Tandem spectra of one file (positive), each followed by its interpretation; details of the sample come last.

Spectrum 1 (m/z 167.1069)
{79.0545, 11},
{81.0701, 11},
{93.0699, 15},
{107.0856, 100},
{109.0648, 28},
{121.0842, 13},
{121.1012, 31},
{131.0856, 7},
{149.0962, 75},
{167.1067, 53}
The ion is C10H15O2+. Confidence 1.00. It comes off at 164 s.
Peaks:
m/z 79.0545 C6H7+ (C4H8O2 lost)
m/z 81.0701 C6H9+ (C4H6O2 lost)
m/z 93.0699 C7H9+ (C3H6O2 lost)
m/z 107.0856 C8H11+ (C2H4O2 lost)
m/z 109.0648 C7H9O+ (C3H6O lost)
m/z 149.0962 C10H13O+ (H2O lost)
m/z 167.1067 C10H15O2+ precursor

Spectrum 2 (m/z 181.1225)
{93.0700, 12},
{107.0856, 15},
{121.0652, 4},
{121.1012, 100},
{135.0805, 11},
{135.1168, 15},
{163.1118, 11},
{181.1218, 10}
Likely formula C11H16O2 ([M+H]+, ion C11H17O2+). Confidence 0.81. It comes off at 144 s.
Peaks:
m/z 93.0700 C7H9+ (C4H8O2 lost)
m/z 107.0856 C8H11+ (C3H6O2 lost)
m/z 121.0652 C8H9O+ (C3H8O lost)
m/z 135.0805 C9H11O+ (C2H6O lost)
m/z 163.1118 C11H15O+ (H2O lost)
m/z 181.1218 C11H17O2+ precursor

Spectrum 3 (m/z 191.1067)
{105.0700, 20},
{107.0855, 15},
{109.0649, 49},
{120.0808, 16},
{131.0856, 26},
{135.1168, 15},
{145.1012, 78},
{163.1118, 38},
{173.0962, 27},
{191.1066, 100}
Level 4: C12H15O2+. It comes off at 213 s.
Peaks:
m/z 105.0700 C8H9+ (C4H6O2 lost)
m/z 107.0855 C8H11+ (C4H4O2 lost)
m/z 109.0649 C7H9O+ (C5H6O lost)
m/z 163.1118 C11H15O+ (CO lost)
m/z 173.0962 C12H13O+ (H2O lost)
m/z 191.1066 C12H15O2+ precursor

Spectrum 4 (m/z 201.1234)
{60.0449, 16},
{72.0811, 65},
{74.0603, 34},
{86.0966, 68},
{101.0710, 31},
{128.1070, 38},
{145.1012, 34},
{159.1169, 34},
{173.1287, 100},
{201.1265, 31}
The ion is C9H17N2O3+. Confidence 0.99. It comes off at 178 s.
Peaks:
m/z 60.0449 C2H6NO+
m/z 72.0811 C4H10N+
m/z 74.0603 C3H8NO+
m/z 86.0966 C5H12N+
m/z 101.0710 C4H9N2O+
m/z 128.1070 C7H14NO+ (C2H3NO2 lost)
m/z 173.1287 C8H17N2O2+ (CO lost)

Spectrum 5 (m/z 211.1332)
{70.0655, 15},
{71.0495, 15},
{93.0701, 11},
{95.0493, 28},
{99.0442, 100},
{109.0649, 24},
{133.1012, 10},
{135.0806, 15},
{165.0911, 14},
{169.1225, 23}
The ion is best explained as C12H19O3+. It comes off at 132 s.
Peaks:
m/z 71.0495 C4H7O+
m/z 93.0701 C7H9+
m/z 95.0493 C6H7O+
m/z 99.0442 C5H7O2+
m/z 109.0649 C7H9O+
m/z 135.0806 C9H11O+ (C3H8O2 lost)
m/z 165.0911 C10H13O2+ (C2H6O lost)
m/z 169.1225 C10H17O2+ (C2H2O lost)

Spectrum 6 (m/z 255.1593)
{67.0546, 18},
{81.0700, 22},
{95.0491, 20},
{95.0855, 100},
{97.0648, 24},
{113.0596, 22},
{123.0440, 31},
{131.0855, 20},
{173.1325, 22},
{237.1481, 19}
The ion is C14H23O4+. Another ion of the same compound would help confirm this. Confidence 0.98. It comes off at 216 s.
Peaks:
m/z 67.0546 C5H7+
m/z 81.0700 C6H9+
m/z 95.0491 C6H7O+
m/z 95.0855 C7H11+
m/z 97.0648 C6H9O+
m/z 113.0596 C6H9O2+
m/z 123.0440 C7H7O2+
m/z 173.1325 C13H17+ (CH6O4 lost)
m/z 237.1481 C14H21O3+ (H2O lost)

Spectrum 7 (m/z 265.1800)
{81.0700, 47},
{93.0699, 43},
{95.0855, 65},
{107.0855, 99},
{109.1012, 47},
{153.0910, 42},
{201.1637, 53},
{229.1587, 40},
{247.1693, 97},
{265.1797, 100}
The ion is C16H25O3+. Confidence 1.00. It comes off at 209 s.
Peaks:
m/z 81.0700 C6H9+
m/z 93.0699 C7H9+
m/z 95.0855 C7H11+
m/z 107.0855 C8H11+
m/z 109.1012 C8H13+
m/z 153.0910 C9H13O2+
m/z 201.1637 C15H21+ (CH2O2 + H2O lost)
m/z 229.1587 C16H21O+ (2 H2O lost)
m/z 247.1693 C16H23O2+ (H2O lost)
m/z 265.1797 C16H25O3+ precursor

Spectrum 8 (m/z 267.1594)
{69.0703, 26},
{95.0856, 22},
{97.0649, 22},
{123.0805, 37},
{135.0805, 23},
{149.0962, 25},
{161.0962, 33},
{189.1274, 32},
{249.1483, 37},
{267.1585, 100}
The ion is best explained as C15H23O4+. It comes off at 170 s.
Peaks:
m/z 69.0703 C5H9+
m/z 95.0856 C7H11+
m/z 97.0649 C6H9O+
m/z 123.0805 C8H11O+
m/z 135.0805 C9H11O+
m/z 149.0962 C10H13O+
m/z 161.0962 C11H13O+
m/z 189.1274 C13H17O+ (C2H6O3 lost)
m/z 249.1483 C15H21O3+ (H2O lost)
m/z 267.1585 C15H23O4+ precursor

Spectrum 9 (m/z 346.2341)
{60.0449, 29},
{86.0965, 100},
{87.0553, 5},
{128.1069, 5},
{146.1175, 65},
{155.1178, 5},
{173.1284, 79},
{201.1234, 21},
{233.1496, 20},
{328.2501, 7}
Likely formula C16H31N3O5 ([M+H]+, ion C16H32N3O5+). Confidence 0.95. It comes off at 198 s.
Peaks:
m/z 60.0449 C2H6NO+
m/z 86.0965 C5H12N+
m/z 87.0553 C3H7N2O+
m/z 128.1069 C7H14NO+
m/z 146.1175 C7H16NO2+
m/z 155.1178 C8H15N2O+
m/z 173.1284 C8H17N2O2+
m/z 201.1234 C9H17N2O3+
m/z 233.1496 C10H21N2O4+

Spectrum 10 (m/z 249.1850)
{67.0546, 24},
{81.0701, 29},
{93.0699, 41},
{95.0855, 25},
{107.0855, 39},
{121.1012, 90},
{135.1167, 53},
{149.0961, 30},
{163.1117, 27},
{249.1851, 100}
The ion is C16H25O2+. Confidence 1.00. It comes off at 200 s.
Peaks:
m/z 67.0546 C5H7+
m/z 81.0701 C6H9+
m/z 93.0699 C7H9+
m/z 95.0855 C7H11+
m/z 107.0855 C8H11+
m/z 149.0961 C10H13O+
m/z 163.1117 C11H15O+ (C5H10O lost)
m/z 249.1851 C16H25O2+ precursor

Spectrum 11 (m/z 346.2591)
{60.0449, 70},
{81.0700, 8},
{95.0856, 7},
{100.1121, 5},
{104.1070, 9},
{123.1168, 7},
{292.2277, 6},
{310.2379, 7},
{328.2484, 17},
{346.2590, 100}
Likely formula C18H35NO5 ([M+H]+, ion C18H36NO5+). Confidence 0.92. It comes off at 212 s.
Peaks:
m/z 60.0449 C2H6NO+
m/z 81.0700 C6H9+
m/z 95.0856 C7H11+
m/z 100.1121 C6H14N+
m/z 104.1070 C5H14NO+
m/z 123.1168 C9H15+
m/z 292.2277 C18H30NO2+ (3 H2O lost)
m/z 310.2379 C18H32NO3+ (2 H2O lost)
m/z 328.2484 C18H34NO4+ (H2O lost)
m/z 346.2590 C18H36NO5+ precursor

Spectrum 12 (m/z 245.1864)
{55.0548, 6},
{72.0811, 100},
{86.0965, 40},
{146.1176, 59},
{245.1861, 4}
Likely formula C12H24N2O3 ([M+H]+, ion C12H25N2O3+). Likely class: Carboxylic acids and derivatives. Confidence 1.00. It comes off at 162 s.
Peaks:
m/z 55.0548 C4H7+
m/z 72.0811 C4H10N+
m/z 86.0965 C5H12N+
m/z 146.1176 C7H16NO2+ (C5H9NO lost)
m/z 245.1861 C12H25N2O3+ precursor

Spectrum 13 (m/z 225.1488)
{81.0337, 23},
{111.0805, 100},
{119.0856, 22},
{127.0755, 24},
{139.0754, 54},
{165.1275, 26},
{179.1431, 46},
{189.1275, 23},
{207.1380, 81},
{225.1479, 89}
The ion is C13H21O3+. Confidence 1.00. It comes off at 210 s.
Peaks:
m/z 81.0337 C5H5O+
m/z 111.0805 C7H11O+
m/z 119.0856 C9H11+
m/z 127.0755 C7H11O2+ (C6H10O lost)
m/z 139.0754 C8H11O2+ (C5H10O lost)
m/z 165.1275 C11H17O+ (C2H4O2 lost)
m/z 179.1431 C12H19O+ (CH2O2 lost)
m/z 189.1275 C13H17O+ (2 H2O lost)
m/z 207.1380 C13H19O2+ (H2O lost)
m/z 225.1479 C13H21O3+ precursor

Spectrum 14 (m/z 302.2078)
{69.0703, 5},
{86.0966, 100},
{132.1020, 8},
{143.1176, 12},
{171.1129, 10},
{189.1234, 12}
Likely formula C14H27N3O4 ([M+H]+, ion C14H28N3O4+). Confidence 0.98. It comes off at 158 s.
Ranked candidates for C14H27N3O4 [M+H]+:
CC(C)CC(N)C(=O)NCC(=O)NC(CC(C)C)C(=O)O 0.13
Leu-Gly-Ile, CCC(C)C(NC(=O)CNC(=O)C(N)CC(C)C)C(=O)O 0.08
Ile-Gly-Leu, CCC(C)C(N)C(=O)NCC(=O)NC(CC(C)C)C(=O)O 0.07
Ile-Gly-Ile, CCC(C)C(N)C(=O)NCC(=O)NC(C(=O)O)C(C)CC 0.05
none of these 0.67
Peaks:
m/z 69.0703 C5H9+
m/z 86.0966 C5H12N+
m/z 132.1020 C6H14NO2+
m/z 143.1176 C7H15N2O+
m/z 171.1129 C8H15N2O2+
m/z 189.1234 C8H17N2O3+

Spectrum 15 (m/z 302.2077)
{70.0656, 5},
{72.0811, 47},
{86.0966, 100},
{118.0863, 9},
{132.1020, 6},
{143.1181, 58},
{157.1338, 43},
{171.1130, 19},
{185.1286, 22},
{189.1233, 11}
Likely formula C14H27N3O4 ([M+H]+, ion C14H28N3O4+). Confidence 0.99. It comes off at 131 s.
Peaks:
m/z 70.0656 C4H8N+
m/z 72.0811 C4H10N+
m/z 86.0966 C5H12N+
m/z 118.0863 C5H12NO2+
m/z 132.1020 C6H14NO2+
m/z 143.1181 C7H15N2O+
m/z 157.1338 C8H17N2O+
m/z 171.1130 C8H15N2O2+
m/z 185.1286 C9H17N2O2+
m/z 189.1233 C8H17N2O3+

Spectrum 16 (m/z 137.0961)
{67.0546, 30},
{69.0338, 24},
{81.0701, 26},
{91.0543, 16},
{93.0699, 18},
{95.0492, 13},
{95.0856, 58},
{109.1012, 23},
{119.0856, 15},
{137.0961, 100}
The ion is C9H13O+. Confidence 1.00. It comes off at 216 s.
Peaks:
m/z 67.0546 C5H7+ (C4H6O lost)
m/z 69.0338 C4H5O+ (C5H8 lost)
m/z 81.0701 C6H9+ (C3H4O lost)
m/z 91.0543 C7H7+ (C2H6O lost)
m/z 93.0699 C7H9+ (C2H4O lost)
m/z 95.0492 C6H7O+ (C3H6 lost)
m/z 95.0856 C7H11+ (C2H2O lost)
m/z 109.1012 C8H13+ (CO lost)
m/z 119.0856 C9H11+ (H2O lost)
m/z 137.0961 C9H13O+ precursor

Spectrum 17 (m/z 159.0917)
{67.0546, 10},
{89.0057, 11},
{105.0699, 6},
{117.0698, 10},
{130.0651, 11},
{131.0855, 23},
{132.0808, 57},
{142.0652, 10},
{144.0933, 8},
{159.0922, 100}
The ion is C10H11N2+. Confidence 1.00. It comes off at 183 s.
Peaks:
m/z 67.0546 C5H7+ (C5H4N2 lost)
m/z 105.0699 C8H9+ (C2H2N2 lost)
m/z 117.0698 C9H9+ (CH2N2 lost)
m/z 130.0651 C9H8N+ (CH3N lost)
m/z 132.0808 C9H10N+ (HCN lost)
m/z 142.0652 C10H8N+ (NH3 lost)
m/z 159.0922 C10H11N2+ precursor

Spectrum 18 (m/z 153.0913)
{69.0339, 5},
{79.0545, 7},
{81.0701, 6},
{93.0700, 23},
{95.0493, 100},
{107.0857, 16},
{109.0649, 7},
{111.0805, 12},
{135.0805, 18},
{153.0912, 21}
The ion is C9H13O2+. Possibly formed in the source. Confidence 1.00. It comes off at 137 s.
Peaks:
m/z 69.0339 C4H5O+ (C5H8O lost)
m/z 79.0545 C6H7+ (C3H6O2 lost)
m/z 81.0701 C6H9+ (C3H4O2 lost)
m/z 93.0700 C7H9+ (C2H4O2 lost)
m/z 95.0493 C6H7O+ (C3H6O lost)
m/z 107.0857 C8H11+ (CH2O2 lost)
m/z 109.0649 C7H9O+ (C2H4O lost)
m/z 111.0805 C7H11O+ (C2H2O lost)
m/z 135.0805 C9H11O+ (H2O lost)
m/z 153.0912 C9H13O2+ precursor

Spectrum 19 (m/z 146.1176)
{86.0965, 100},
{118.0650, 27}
The ion is C7H16NO2+. Likely class: Carboxylic acids and derivatives. Confidence 1.00. It comes off at 194 s.
Peaks:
m/z 86.0965 C5H12N+ (C2H4O2 lost)

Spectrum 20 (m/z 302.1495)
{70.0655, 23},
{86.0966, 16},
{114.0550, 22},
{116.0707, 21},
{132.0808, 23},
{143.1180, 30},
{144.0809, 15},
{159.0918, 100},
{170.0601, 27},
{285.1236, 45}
Level 3: C16H19N3O3 | [M+H]+ | trp-pro or isomer | NC(Cc1c[nH]c2ccccc12)C(=O)N1CCCC1C(=O)O. Belongs to Organic acids and derivatives > Carboxylic acids and derivatives. It comes off at 154 s.
Peaks:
m/z 132.0808 C9H10N+
m/z 144.0809 C10H10N+
m/z 159.0918 C10H11N2+
m/z 170.0601 C11H8NO+
m/z 285.1236 C16H17N2O3+ (NH3 lost)

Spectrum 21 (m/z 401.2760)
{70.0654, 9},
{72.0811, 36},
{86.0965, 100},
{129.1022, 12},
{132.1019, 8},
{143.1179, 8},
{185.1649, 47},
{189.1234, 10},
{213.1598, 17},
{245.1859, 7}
Likely formula C19H36N4O5 ([M+H]+, ion C19H37N4O5+). Likely class: Polypeptides. Confidence 0.96. It comes off at 181 s.
Peaks:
m/z 70.0654 C4H8N+
m/z 72.0811 C4H10N+
m/z 86.0965 C5H12N+
m/z 129.1022 C6H13N2O+
m/z 132.1019 C6H14NO2+
m/z 143.1179 C7H15N2O+
m/z 185.1649 C10H21N2O+
m/z 189.1234 C8H17N2O3+
m/z 213.1598 C11H21N2O2+
m/z 245.1859 C12H25N2O3+

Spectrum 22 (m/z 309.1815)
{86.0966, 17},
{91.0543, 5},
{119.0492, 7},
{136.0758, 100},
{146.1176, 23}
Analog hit: H-Tyr-Leu-OH | CC(C)CC(NC(=O)C(N)Cc1ccc(O)cc1)C(=O)O | [M+H]+ | delta +14.0157 | +CH2. (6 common, 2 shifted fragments) That gives C16H24N2O4 ([M+H]+). Likely change: one more CH2 (methylated form or homolog). It comes off at 175 s.
Peaks:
m/z 86.0966 C5H12N+
m/z 91.0543 C7H7+
m/z 119.0492 C8H7O+
m/z 136.0758 C8H10NO+
m/z 146.1176 C7H16NO2+

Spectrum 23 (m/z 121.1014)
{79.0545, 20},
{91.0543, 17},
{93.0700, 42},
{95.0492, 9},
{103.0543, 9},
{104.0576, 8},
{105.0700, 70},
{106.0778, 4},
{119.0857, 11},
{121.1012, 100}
The ion is C9H13+. Likely class: Benzene and substituted derivatives. Confidence 1.00. It comes off at 145 s.
Peaks:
m/z 79.0545 C6H7+ (C3H6 lost)
m/z 91.0543 C7H7+ (C2H6 lost)
m/z 93.0700 C7H9+ (C2H4 lost)
m/z 105.0700 C8H9+ (CH4 lost)

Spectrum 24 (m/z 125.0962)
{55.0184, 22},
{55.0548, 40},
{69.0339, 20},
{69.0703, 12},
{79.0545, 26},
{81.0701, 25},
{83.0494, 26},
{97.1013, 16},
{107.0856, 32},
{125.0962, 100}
The ion is C8H13O+. Confidence 0.99. It comes off at 151 s.
Peaks:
m/z 55.0184 C3H3O+ (C5H10 lost)
m/z 55.0548 C4H7+ (C4H6O lost)
m/z 69.0339 C4H5O+ (C4H8 lost)
m/z 69.0703 C5H9+ (C3H4O lost)
m/z 79.0545 C6H7+ (C2H6O lost)
m/z 81.0701 C6H9+ (C2H4O lost)
m/z 83.0494 C5H7O+ (C3H6 lost)
m/z 97.1013 C7H13+ (CO lost)
m/z 107.0856 C8H11+ (H2O lost)
m/z 125.0962 C8H13O+ precursor

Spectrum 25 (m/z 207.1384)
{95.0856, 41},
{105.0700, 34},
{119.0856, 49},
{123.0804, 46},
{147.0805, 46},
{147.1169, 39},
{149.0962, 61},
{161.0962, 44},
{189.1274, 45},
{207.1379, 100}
The ion is C13H19O2+. Confidence 1.00. It comes off at 147 s.
Ranked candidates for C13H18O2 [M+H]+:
4-Oxo-b-ionone, CC(=O)C=CC1=C(C)C(=O)CCC1(C)C 0.07
3,5,5-trimethyl-4-[(E)-3-oxobut-1-enyl]cyclohex-2-en-1-one, CC(=O)C=CC1C(C)=CC(=O)CC1(C)C 0.05
CC1=CCC2(O1)C(C)=CC(=O)CC2(C)C 0.05
none of these 0.83
Peaks:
m/z 95.0856 C7H11+
m/z 105.0700 C8H9+
m/z 119.0856 C9H11+ (C4H8O2 lost)
m/z 123.0804 C8H11O+ (C5H8O lost)
m/z 147.0805 C10H11O+ (C3H8O lost)
m/z 149.0962 C10H13O+ (C3H6O lost)
m/z 161.0962 C11H13O+ (C2H6O lost)
m/z 189.1274 C13H17O+ (H2O lost)
m/z 207.1379 C13H19O2+ precursor

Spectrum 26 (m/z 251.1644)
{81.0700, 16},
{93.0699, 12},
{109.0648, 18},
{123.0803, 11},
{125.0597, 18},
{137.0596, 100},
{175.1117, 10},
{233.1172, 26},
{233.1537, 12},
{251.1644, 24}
The ion is C15H23O3+. Confidence 1.00. It comes off at 190 s.
Peaks:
m/z 81.0700 C6H9+
m/z 93.0699 C7H9+
m/z 109.0648 C7H9O+
m/z 123.0803 C8H11O+
m/z 125.0597 C7H9O2+
m/z 137.0596 C8H9O2+
m/z 175.1117 C12H15O+ (C3H8O2 lost)
m/z 233.1537 C15H21O2+ (H2O lost)
m/z 251.1644 C15H23O3+ precursor

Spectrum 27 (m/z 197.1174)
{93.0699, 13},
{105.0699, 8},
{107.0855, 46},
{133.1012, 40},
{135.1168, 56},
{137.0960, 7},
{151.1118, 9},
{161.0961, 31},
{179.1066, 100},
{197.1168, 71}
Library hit: Loliolide; C11H16O3; [M+H]+; CC1(C)CC(O)CC2(C)OC(=O)C=C12. It comes off at 166 s.
Peaks:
m/z 93.0699 C7H9+
m/z 105.0699 C8H9+ (C3H8O3 lost)
m/z 107.0855 C8H11+ (C3H6O3 lost)
m/z 137.0960 C9H13O+ (C2H4O2 lost)
m/z 151.1118 C10H15O+ (CH2O2 lost)
m/z 161.0961 C11H13O+ (2 H2O lost)
m/z 179.1066 C11H15O2+ (H2O lost)
m/z 197.1168 C11H17O3+ precursor

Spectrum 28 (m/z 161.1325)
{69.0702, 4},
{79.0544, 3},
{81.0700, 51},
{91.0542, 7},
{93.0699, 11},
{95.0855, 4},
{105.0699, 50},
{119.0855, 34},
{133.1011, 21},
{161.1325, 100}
The ion is C12H17+. Confidence 0.99. It comes off at 217 s.
Peaks:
m/z 69.0702 C5H9+ (C7H8 lost)
m/z 79.0544 C6H7+ (C6H10 lost)
m/z 81.0700 C6H9+ (C6H8 lost)
m/z 91.0542 C7H7+ (C5H10 lost)
m/z 93.0699 C7H9+ (C5H8 lost)
m/z 95.0855 C7H11+ (C5H6 lost)
m/z 105.0699 C8H9+ (C4H8 lost)
m/z 119.0855 C9H11+ (C3H6 lost)
m/z 161.1325 C12H17+ precursor

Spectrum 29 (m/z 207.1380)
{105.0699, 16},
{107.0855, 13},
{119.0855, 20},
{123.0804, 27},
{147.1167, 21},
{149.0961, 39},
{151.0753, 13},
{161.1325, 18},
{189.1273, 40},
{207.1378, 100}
The ion is C13H19O2+. Confidence 1.00. It comes off at 193 s.
Ranked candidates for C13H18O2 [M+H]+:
4-Oxo-b-ionone, CC(=O)C=CC1=C(C)C(=O)CCC1(C)C 0.07
3,5,5-trimethyl-4-[(E)-3-oxobut-1-enyl]cyclohex-2-en-1-one, CC(=O)C=CC1C(C)=CC(=O)CC1(C)C 0.05
CC1=CCC2(O1)C(C)=CC(=O)CC2(C)C 0.05
none of these 0.83
Peaks:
m/z 105.0699 C8H9+
m/z 107.0855 C8H11+
m/z 119.0855 C9H11+ (C4H8O2 lost)
m/z 123.0804 C8H11O+ (C5H8O lost)
m/z 149.0961 C10H13O+ (C3H6O lost)
m/z 151.0753 C9H11O2+ (C4H8 lost)
m/z 161.1325 C12H17+ (CH2O2 lost)
m/z 189.1273 C13H17O+ (H2O lost)
m/z 207.1378 C13H19O2+ precursor

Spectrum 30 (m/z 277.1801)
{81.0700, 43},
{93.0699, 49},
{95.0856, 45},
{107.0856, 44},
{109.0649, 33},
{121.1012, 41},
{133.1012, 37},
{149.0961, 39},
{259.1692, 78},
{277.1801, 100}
The ion is C17H25O3+. Confidence 1.00. It comes off at 207 s.
Peaks:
m/z 81.0700 C6H9+
m/z 93.0699 C7H9+
m/z 95.0856 C7H11+
m/z 107.0856 C8H11+
m/z 109.0649 C7H9O+
m/z 149.0961 C10H13O+
m/z 259.1692 C17H23O2+ (H2O lost)
m/z 277.1801 C17H25O3+ precursor

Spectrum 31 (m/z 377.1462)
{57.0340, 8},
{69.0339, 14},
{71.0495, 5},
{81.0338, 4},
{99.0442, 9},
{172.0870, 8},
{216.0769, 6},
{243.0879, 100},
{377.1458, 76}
Riboflavin, C17H20N4O6, [M+H]+, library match (level 2). SMILES Cc1cc2nc3c(=O)[nH]c(=O)nc-3n(CC(O)C(O)C(O)CO)c2cc1C. It comes off at 151 s.
Peaks:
m/z 57.0340 C3H5O+
m/z 69.0339 C4H5O+
m/z 71.0495 C4H7O+
m/z 81.0338 C5H5O+
m/z 99.0442 C5H7O2+
m/z 172.0870 C10H10N3+
m/z 216.0769 C11H10N3O2+
m/z 243.0879 C12H11N4O2+ (piece *n1c2nc(=O)[nH]c(=O)c-2nc2cc(C)c(C)cc21)
m/z 377.1458 C17H21N4O6+ precursor

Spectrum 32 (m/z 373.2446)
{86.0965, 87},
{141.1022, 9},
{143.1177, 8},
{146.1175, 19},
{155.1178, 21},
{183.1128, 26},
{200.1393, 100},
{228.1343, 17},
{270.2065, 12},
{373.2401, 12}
Likely formula C17H32N4O5 ([M+H]+, ion C17H33N4O5+). Confidence 0.96. It comes off at 196 s.
Peaks:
m/z 86.0965 C5H12N+
m/z 141.1022 C7H13N2O+
m/z 143.1177 C7H15N2O+
m/z 146.1175 C7H16NO2+
m/z 155.1178 C8H15N2O+
m/z 183.1128 C9H15N2O2+
m/z 200.1393 C9H18N3O2+
m/z 228.1343 C10H18N3O3+
m/z 270.2065 C15H28NO3+

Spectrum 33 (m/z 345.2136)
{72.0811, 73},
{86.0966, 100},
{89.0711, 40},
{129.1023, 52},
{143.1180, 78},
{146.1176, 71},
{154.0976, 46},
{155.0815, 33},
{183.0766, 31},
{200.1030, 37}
Likely formula C15H28N4O5 ([M+H]+, ion C15H29N4O5+). Confidence 0.96. It comes off at 141 s.
Peaks:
m/z 72.0811 C4H10N+
m/z 86.0966 C5H12N+
m/z 89.0711 C3H9N2O+
m/z 129.1023 C6H13N2O+
m/z 143.1180 C7H15N2O+
m/z 146.1176 C7H16NO2+
m/z 154.0976 C7H12N3O+
m/z 155.0815 C7H11N2O2+
m/z 183.0766 C8H11N2O3+
m/z 200.1030 C8H14N3O3+

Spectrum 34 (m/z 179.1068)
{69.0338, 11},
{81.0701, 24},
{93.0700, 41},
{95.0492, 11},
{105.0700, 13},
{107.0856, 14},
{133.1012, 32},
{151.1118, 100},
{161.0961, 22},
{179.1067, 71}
The ion is C11H15O2+. Confidence 1.00. It comes off at 179 s.
Peaks:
m/z 69.0338 C4H5O+
m/z 81.0701 C6H9+ (C5H6O2 lost)
m/z 93.0700 C7H9+ (C4H6O2 lost)
m/z 95.0492 C6H7O+ (C5H8O lost)
m/z 105.0700 C8H9+ (C3H6O2 lost)
m/z 107.0856 C8H11+ (C3H4O2 lost)
m/z 151.1118 C10H15O+ (CO lost)
m/z 161.0961 C11H13O+ (H2O lost)
m/z 179.1067 C11H15O2+ precursor

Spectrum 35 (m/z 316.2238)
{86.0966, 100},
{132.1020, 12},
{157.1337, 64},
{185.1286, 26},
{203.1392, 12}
Likely formula C15H29N3O4 ([M+H]+, ion C15H30N3O4+). Confidence 0.98. It comes off at 161 s.
Ranked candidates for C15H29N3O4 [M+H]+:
Ala-Ile-Ile, CCC(C)C(NC(=O)C(NC(=O)C(C)N)C(C)CC)C(=O)O 0.08
Ala-Ile-Leu, CCC(C)C(NC(=O)C(C)N)C(=O)NC(CC(C)C)C(=O)O 0.06
Ala-Leu-Ile, CCC(C)C(NC(=O)C(CC(C)C)NC(=O)C(C)N)C(=O)O 0.05
Ala-Leu-Leu, CC(C)CC(NC(=O)C(CC(C)C)NC(=O)C(C)N)C(=O)O 0.03
none of these 0.78
Peaks:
m/z 86.0966 C5H12N+
m/z 132.1020 C6H14NO2+
m/z 157.1337 C8H17N2O+
m/z 185.1286 C9H17N2O2+
m/z 203.1392 C9H19N2O3+

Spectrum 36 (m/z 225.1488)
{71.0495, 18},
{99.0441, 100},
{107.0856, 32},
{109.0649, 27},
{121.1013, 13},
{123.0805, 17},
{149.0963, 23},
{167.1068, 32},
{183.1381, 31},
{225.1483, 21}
The ion is C13H21O3+. Confidence 1.00. It comes off at 135 s.
Peaks:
m/z 71.0495 C4H7O+
m/z 99.0441 C5H7O2+
m/z 107.0856 C8H11+
m/z 109.0649 C7H9O+
m/z 123.0805 C8H11O+
m/z 149.0963 C10H13O+ (C3H8O2 lost)
m/z 167.1068 C10H15O2+ (C3H6O lost)
m/z 183.1381 C11H19O2+ (C2H2O lost)
m/z 225.1483 C13H21O3+ precursor

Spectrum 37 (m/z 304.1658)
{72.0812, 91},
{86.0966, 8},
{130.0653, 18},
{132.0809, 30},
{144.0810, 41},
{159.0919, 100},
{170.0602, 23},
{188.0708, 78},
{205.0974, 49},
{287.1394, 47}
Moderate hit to Val-trp, [nH]1cc(CC(NC(=O)C(N)C(C)C)C(=O)O)c2ccccc12; C16H21N3O3 as [M+H]+. The formula is firmer than the structure. Class: Carboxylic acids and derivatives. It comes off at 141 s.
Peaks:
m/z 72.0812 C4H10N+
m/z 86.0966 C5H12N+
m/z 130.0653 C9H8N+
m/z 132.0809 C9H10N+
m/z 144.0810 C10H10N+
m/z 159.0919 C10H11N2+
m/z 170.0602 C11H8NO+
m/z 188.0708 C11H10NO2+
m/z 205.0974 C11H13N2O2+ (C5H9NO lost)
m/z 287.1394 C16H19N2O3+ (NH3 lost)

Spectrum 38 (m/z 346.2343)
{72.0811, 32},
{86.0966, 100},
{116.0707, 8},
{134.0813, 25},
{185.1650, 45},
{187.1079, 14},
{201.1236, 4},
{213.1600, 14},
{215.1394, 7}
Likely formula C16H31N3O5 ([M+H]+, ion C16H32N3O5+). Confidence 0.98. It comes off at 130 s.
Peaks:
m/z 72.0811 C4H10N+
m/z 86.0966 C5H12N+
m/z 116.0707 C5H10NO2+
m/z 134.0813 C5H12NO3+
m/z 185.1650 C10H21N2O+
m/z 187.1079 C8H15N2O3+
m/z 201.1236 C9H17N2O3+
m/z 213.1600 C11H21N2O2+
m/z 215.1394 C10H19N2O3+

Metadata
Source given for the study: environmental samples
Acquired on: Q Exactive
Method: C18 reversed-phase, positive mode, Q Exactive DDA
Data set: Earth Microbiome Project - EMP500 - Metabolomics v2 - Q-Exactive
